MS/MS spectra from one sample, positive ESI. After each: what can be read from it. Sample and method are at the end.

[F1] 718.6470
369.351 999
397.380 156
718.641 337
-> cholesteryl ester; CE 22:4; C49H80O2; [M+NH4]+. Observed at 10.9 min.

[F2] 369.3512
81.072 44
95.087 53 C7H11+
109.102 49 C8H13+
119.086 40 C9H11+
121.102 36 C9H13+
133.102 46 C10H13+
135.118 101 C10H15+
147.117 150 C11H15+
149.133 61 C11H17+
161.133 194 C12H17+
175.149 76 C13H19+
189.164 38 C14H21+
201.164 33 C15H21+
203.180 37 C15H23+
215.180 56 C16H23+
233.227 38 C17H29+
243.211 56 C18H27+
257.226 43 C19H29+
259.242 46 C19H31+
273.258 31 C20H33+ (loss of C7H12)
287.273 41 C21H35+ (loss of C6H10)
369.351 999 C27H45+ precursor
-> Composition C27H45+; not identified further. Likely class: Steroids and steroid derivatives. Confidence 1.00. Observed at 11.0 min.

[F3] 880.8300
523.472 24 C33H63O4+
551.500 43
578.526 22
579.533 470
580.532 22 C36H70NO4+
581.543 28
593.545 34
606.558 29
607.565 312 C39H75O4+
880.826 999
-> Level 3: TG 52:0 | C55H106O6 | [M+NH4]+. Observed at 11.1 min.

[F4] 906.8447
577.516 72
605.550 563 C39H73O4+
607.565 320 C39H75O4+
633.581 102 C41H77O4+
906.845 999 C57H112NO6+ precursor
-> triacylglycerol; TG 54:1; C57H108O6; [M+NH4]+. Sum composition; the individual chains are not resolved. Observed at 11.1 min.

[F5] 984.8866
599.502 125
601.515 42
603.532 14
627.536 9 C41H71O4+
685.608 97 C44H79NO4+•
687.626 234
689.641 26
949.851 12
967.868 81 C63H115O6+ (loss of NH3)
984.887 999
-> Level 4: C63H118NO6+. Observed at 11.2 min.

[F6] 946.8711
547.467 8
551.496 6
561.478 7
563.496 7
575.503 69 C37H67O4+
577.520 47 C37H69O4+
578.530 6
589.515 11
603.530 37 C38H69NO4+•
605.539 6
645.574 27 C41H75NO4+•
646.594 7
647.594 132
649.611 83
661.602 14 C42H79NO4+•
673.611 119 C44H81O4+
675.623 59 C43H81NO4+•
687.619 8
701.643 13 C46H85O4+
928.906 11
929.841 11
946.870 999
-> Formula only (level 4): ion C60H116NO6+; adduct uncertain. Observed at 11.3 min.

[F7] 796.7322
184.073 66
509.457 35 C32H61O4+
523.472 730 C33H63O4+
537.486 107
551.501 352
737.448 47
796.734 999 C49H98NO6+ precursor
-> Level 3: TG 46:0 | C49H94O6 | [M+NH4]+. Observed at 12.1 min.

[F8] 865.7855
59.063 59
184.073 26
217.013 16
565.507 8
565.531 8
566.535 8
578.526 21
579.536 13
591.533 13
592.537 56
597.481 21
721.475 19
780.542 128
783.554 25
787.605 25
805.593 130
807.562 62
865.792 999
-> Not annotated. Observed at 13.5 min.

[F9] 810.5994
184.073 121 C5H15NO4P+
523.471 18 C33H63O4+
537.487 65
551.500 36
565.513 19
616.191 8
627.529 12
751.516 27
751.589 8
793.528 11
810.594 999
-> [M+H]+ of PC 38:4, C46H84NO8P (rule-based lipid annotation). Observed at 14.1 min.

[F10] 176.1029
70.067 697
113.072 359 C5H9N2O+ (loss of CH5NO2)
114.056 62 C5H8NO2+ (loss of CH6N2O)
115.088 66 C5H11N2O+ (loss of CH3NO2)
116.072 45 C5H10NO2+ (*CCCC(N)C(=O)O)
118.087 482 C5H12NO2+ (*CCCC(N)C(=O)O)
157.974 43
159.077 999 C6H11N2O3+ (loss of NH3)
176.104 367 C6H14N3O3+ precursor
-> C6H13N3O3, seen as [M+H]+. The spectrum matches Citrulline, NC(=O)NCCCC(N)C(=O)O (MSI level 2). Class: Organic acids and derivatives > Carboxylic acids and derivatives. Observed at 17.9 min.

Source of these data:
Run type: pooled QC
Method: positive mode
Project: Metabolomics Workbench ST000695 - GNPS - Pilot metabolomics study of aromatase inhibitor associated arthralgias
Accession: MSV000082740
